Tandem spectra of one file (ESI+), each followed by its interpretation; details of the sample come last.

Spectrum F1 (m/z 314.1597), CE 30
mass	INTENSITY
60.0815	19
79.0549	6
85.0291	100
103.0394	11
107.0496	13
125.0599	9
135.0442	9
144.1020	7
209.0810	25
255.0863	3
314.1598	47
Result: Ion formula C15H24NO6+; adduct and structure open. (p = 1.00). Eluted at 650 s.
Annotated peaks: 60.0815 C3H10N+; 79.0549 C6H7+; 85.0291 C4H5O2+; 103.0394 C4H7O3+; 107.0496 C7H7O+; 125.0599 C7H9O2+; 135.0442 C8H7O2+; 144.1020 C7H14NO2+; 209.0810 C11H13O4+; 314.1598 C15H24NO6+ (precursor)

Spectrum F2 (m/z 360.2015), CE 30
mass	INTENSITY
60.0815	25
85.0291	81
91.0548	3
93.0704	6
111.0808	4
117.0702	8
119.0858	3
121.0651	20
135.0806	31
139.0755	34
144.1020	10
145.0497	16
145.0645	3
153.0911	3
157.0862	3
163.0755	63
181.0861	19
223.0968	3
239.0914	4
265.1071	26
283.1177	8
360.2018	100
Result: Ion formula C17H30NO7+; adduct and structure open. (p = 0.99). Eluted at 652 s.
Annotated peaks: 60.0815 C3H10N+; 85.0291 C4H5O2+; 93.0704 C7H9+; 111.0808 C7H11O+; 117.0702 C9H9+; 121.0651 C8H9O+; 135.0806 C9H11O+; 139.0755 C8H11O2+; 144.1020 C7H14NO2+; 145.0497 C6H9O4+; 153.0911 C9H13O2+; 163.0755 C10H11O2+; 181.0861 C10H13O3+; 265.1071 C14H17O5+; 283.1177 C14H19O6+; 360.2018 C17H30NO7+ (precursor)

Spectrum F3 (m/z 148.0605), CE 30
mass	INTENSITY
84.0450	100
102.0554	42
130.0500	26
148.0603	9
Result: Ion formula C5H10NO4+; adduct and structure open. (p = 1.00). Eluted at 652 s.
Annotated peaks: 84.0450 C4H6NO+; 102.0554 C4H8NO2+; 130.0500 C5H8NO3+; 148.0603 C5H10NO4+ (precursor)

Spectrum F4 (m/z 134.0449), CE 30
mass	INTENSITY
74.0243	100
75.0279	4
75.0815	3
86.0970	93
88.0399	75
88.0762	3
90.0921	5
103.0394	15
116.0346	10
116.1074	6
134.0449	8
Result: C4H7NO4, seen as [M+H]+; assigned to Aspartic acid, NC(CC(=O)O)C(=O)O. (p = 0.95). Eluted at 653 s.
Annotated peaks: 74.0243 C2H4NO2+; 88.0399 C3H6NO2+; 116.0346 C4H6NO3+; 134.0449 C4H8NO4+ (precursor)
Candidates for C4H7NO4 [M+H]+, with the chance of each: Aspartic acid, NC(CC(=O)O)C(=O)O: 0.95; none of these: 0.05

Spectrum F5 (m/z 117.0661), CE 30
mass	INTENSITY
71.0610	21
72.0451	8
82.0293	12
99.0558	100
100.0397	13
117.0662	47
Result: Ion C4H9N2O2+, likely [M+H]+ of C4H8N2O2; structure open. (p = 0.89). Eluted at 653 s.
Annotated peaks: 71.0610 C3H7N2+; 72.0451 C3H6NO+; 82.0293 C4H4NO+; 99.0558 C4H7N2O+; 100.0397 C4H6NO2+; 117.0662 C4H9N2O2+ (precursor)
Candidates for C4H8N2O2 [M+H]+, with the chance of each: 4-amino-4-iminobutanoic acid, N=C(N)CCC(=O)O (in silico): 0.18; N=CC(N)CC(=O)O (in silico): 0.04; none of these: 0.78

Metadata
Species: Mus musculus
Mass spectrometer: Thermo Q Exactive HF-X Orbitrap
Extract: acetonitrile/methanol/water 4/4/2
Genotype: hepatic Pptc7 knockout
Treatment: fasting 18 h
Method: HILIC positive mode
Material: Liver
This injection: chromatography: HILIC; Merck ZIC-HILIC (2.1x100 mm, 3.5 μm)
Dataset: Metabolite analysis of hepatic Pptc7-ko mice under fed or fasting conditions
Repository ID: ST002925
